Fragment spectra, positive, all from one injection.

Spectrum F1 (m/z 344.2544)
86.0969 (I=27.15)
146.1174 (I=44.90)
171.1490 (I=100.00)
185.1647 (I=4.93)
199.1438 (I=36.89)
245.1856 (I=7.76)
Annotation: C17H34N3O4+; most likely C17H33N3O4 as [M+H]+. No structure assigned. Likely class: Polypeptides. Estimated probability 0.99. Retention time: 4.9 min.
Peak formulas, by exact mass: 245.1856 C12H25N2O3+; 199.1438 C10H19N2O2+; 185.1647 C10H21N2O+; 171.1490 C9H19N2O+; 146.1174 C7H16NO2+; 86.0969 C5H12N+

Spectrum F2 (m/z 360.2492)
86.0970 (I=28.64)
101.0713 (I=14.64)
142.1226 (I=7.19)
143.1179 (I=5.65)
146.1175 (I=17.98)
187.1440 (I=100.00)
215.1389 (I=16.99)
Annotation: C17H34N3O5+; most likely C17H33N3O5 as [M+H]+. No structure assigned. Estimated probability 1.00. Retention time: 4.9 min.
Peak formulas, by exact mass: 215.1389 C10H19N2O3+; 187.1440 C9H19N2O2+; 146.1175 C7H16NO2+; 143.1179 C7H15N2O+; 142.1226 C8H16NO+; 101.0713 C4H9N2O+; 86.0970 C5H12N+

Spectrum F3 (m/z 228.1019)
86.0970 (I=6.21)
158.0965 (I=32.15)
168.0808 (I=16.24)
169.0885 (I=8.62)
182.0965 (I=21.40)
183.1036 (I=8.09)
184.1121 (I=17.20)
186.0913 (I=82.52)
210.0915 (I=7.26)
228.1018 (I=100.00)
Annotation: Ion formula C14H14NO2+; adduct and structure open. Estimated probability 1.00. Retention time: 4.9 min.
Peak formulas, by exact mass: 228.1018 precursor; 210.0915 C14H12NO+; 186.0913 C12H12NO+; 184.1121 C13H14N+; 182.0965 C13H12N+; 169.0885 C12H11N+•; 168.0808 C12H10N+; 158.0965 C11H12N+

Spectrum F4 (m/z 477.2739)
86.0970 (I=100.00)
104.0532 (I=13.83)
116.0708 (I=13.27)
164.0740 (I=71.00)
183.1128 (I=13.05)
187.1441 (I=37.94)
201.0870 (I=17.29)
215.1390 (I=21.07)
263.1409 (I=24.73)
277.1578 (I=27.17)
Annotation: C21H41N4O6S+; most likely C21H40N4O6S as [M+H]+. No structure assigned. Estimated probability 0.98. Retention time: 4.9 min.
Peak formulas, by exact mass: 277.1578 C12H25N2O3S+; 215.1390 C10H19N2O3+; 201.0870 C8H13N2O4+; 187.1441 C9H19N2O2+; 183.1128 C9H15N2O2+; 164.0740 C6H14NO2S+; 116.0708 C5H10NO2+; 104.0532 C4H10NS+; 86.0970 C5H12N+

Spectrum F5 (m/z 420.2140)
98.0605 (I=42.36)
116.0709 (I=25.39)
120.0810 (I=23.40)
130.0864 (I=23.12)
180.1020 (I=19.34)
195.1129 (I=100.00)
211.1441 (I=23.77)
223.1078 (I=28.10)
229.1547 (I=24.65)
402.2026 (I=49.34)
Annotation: C18H34N3O6S+; most likely C18H33N3O6S as [M+H]+. No structure assigned. Estimated probability 0.91. Retention time: 5.0 min.
Peak formulas, by exact mass: 229.1547 C11H21N2O3+; 223.1078 C11H15N2O3+; 211.1441 C11H19N2O2+; 195.1129 C10H15N2O2+; 180.1020 C10H14NO2+; 130.0864 C6H12NO2+; 120.0810 C8H10N+; 116.0709 C5H10NO2+; 98.0605 C5H8NO+

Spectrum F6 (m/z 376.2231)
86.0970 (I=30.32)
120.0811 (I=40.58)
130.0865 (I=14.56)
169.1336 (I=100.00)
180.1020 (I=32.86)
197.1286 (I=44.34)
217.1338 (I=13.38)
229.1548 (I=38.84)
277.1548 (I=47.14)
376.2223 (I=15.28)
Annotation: C20H30N3O4+; most likely C20H29N3O4 as [M+H]+. No structure assigned. Estimated probability 0.98. Retention time: 5.0 min.
Peak formulas, by exact mass: 376.2223 precursor; 277.1548 C15H21N2O3+; 229.1548 C11H21N2O3+; 217.1338 C13H17N2O+; 197.1286 C10H17N2O2+; 180.1020 C10H14NO2+; 169.1336 C9H17N2O+; 130.0865 C6H12NO2+; 120.0811 C8H10N+; 86.0970 C5H12N+
Candidates for C20H29N3O4 [M+H]+, with the chance of each: COC(=O)C(Cc1ccccc1)NC(=O)C(NC(=O)C1CCCN1)C(C)C (in silico), p=8%; COC(=O)C(Cc1ccccc1)NC(=O)C1CCCN1C(=O)C(N)C(C)C (in silico), p=4%; none of these, p=88%

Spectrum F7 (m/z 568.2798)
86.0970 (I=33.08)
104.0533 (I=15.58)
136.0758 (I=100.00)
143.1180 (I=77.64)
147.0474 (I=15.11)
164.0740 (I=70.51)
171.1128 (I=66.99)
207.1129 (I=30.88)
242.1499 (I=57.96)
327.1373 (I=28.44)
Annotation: C26H42N5O7S+; most likely C26H41N5O7S as [M+H]+. No structure assigned. Estimated probability 0.99. Retention time: 5.0 min.
Peak formulas, by exact mass: 242.1499 C11H20N3O3+; 207.1129 C11H15N2O2+; 171.1128 C8H15N2O2+; 164.0740 C6H14NO2S+; 147.0474 C6H11O2S+; 143.1180 C7H15N2O+; 136.0758 C8H10NO+; 104.0533 C4H10NS+; 86.0970 C5H12N+

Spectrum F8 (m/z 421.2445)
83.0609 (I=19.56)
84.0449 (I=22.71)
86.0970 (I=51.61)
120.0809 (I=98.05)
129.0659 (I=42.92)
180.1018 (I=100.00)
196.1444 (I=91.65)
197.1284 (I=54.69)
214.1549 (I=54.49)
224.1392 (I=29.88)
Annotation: C21H33N4O5+; most likely C21H32N4O5 as [M+H]+. No structure assigned. Likely class: Polypeptides. Estimated probability 1.00. Retention time: 5.1 min.
Peak formulas, by exact mass: 224.1392 C11H18N3O2+; 214.1549 C10H20N3O2+; 197.1284 C10H17N2O2+; 196.1444 C10H18N3O+; 180.1018 C10H14NO2+; 129.0659 C5H9N2O2+; 120.0809 C8H10N+; 86.0970 C5H12N+; 84.0449 C4H6NO+; 83.0609 C4H7N2+
Candidates for C21H32N4O5 [M+H]+, with the chance of each: COC(=O)C(Cc1ccccc1)NC(=O)C(CC(C)C)NC(=O)C(N)CCC(N)=O (in silico), p=17%; none of these, p=83%

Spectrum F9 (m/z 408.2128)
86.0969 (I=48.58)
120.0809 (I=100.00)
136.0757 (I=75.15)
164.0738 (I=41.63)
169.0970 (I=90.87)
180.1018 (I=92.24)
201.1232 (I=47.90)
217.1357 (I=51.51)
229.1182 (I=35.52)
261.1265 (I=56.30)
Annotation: C20H30N3O6+; most likely C20H29N3O6 as [M+H]+. No structure assigned. Estimated probability 1.00. Retention time: 5.1 min.
Peak formulas, by exact mass: 261.1265 C17H15N3+•; 229.1182 C10H17N2O4+; 201.1232 C9H17N2O3+; 180.1018 C10H14NO2+; 169.0970 C8H13N2O2+; 136.0757 C8H10NO+; 120.0809 C8H10N+; 86.0969 C5H12N+

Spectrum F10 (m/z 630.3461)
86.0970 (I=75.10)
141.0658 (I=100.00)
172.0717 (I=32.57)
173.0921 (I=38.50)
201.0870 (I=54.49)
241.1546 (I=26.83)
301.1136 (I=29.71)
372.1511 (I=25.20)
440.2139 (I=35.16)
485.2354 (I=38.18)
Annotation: C27H48N7O10+; most likely C27H47N7O10 as [M+H]+. No structure assigned. Estimated probability 0.94. Retention time: 5.1 min.
Peak formulas, by exact mass: 485.2354 C20H33N6O8+; 440.2139 C19H30N5O7+; 372.1511 C14H22N5O7+; 241.1546 C12H21N2O3+; 201.0870 C8H13N2O4+; 173.0921 C7H13N2O3+; 172.0717 C6H10N3O3+; 141.0658 C6H9N2O2+; 86.0970 C5H12N+

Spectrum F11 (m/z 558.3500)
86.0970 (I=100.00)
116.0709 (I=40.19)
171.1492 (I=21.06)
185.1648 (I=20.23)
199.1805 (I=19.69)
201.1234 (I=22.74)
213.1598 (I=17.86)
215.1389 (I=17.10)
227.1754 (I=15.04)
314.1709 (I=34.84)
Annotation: C26H48N5O8+; most likely C26H47N5O8 as [M+H]+. No structure assigned. Estimated probability 0.95. Retention time: 5.2 min.
Peak formulas, by exact mass: 314.1709 C14H24N3O5+; 227.1754 C12H23N2O2+; 215.1389 C10H19N2O3+; 213.1598 C11H21N2O2+; 201.1234 C9H17N2O3+; 199.1805 C11H23N2O+; 185.1648 C10H21N2O+; 171.1492 C9H19N2O+; 116.0709 C5H10NO2+; 86.0970 C5H12N+

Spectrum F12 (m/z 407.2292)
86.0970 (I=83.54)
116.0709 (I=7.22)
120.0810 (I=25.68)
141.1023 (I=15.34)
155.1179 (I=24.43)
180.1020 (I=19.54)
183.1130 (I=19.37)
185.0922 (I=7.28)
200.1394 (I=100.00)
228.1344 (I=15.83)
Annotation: C20H31N4O5+; most likely C20H30N4O5 as [M+H]+. No structure assigned. Estimated probability 1.00. Retention time: 5.2 min.
Peak formulas, by exact mass: 228.1344 C10H18N3O3+; 200.1394 C9H18N3O2+; 185.0922 C8H13N2O3+; 183.1130 C9H15N2O2+; 180.1020 C10H14NO2+; 155.1179 C8H15N2O+; 141.1023 C7H13N2O+; 120.0810 C8H10N+; 116.0709 C5H10NO2+; 86.0970 C5H12N+

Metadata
Source given for the study: environmental samples
Instrument: Q Exactive
Extract: PPL solid-phase extraction
Material: seawater dissolved organic matter
Method: positive mode
Project: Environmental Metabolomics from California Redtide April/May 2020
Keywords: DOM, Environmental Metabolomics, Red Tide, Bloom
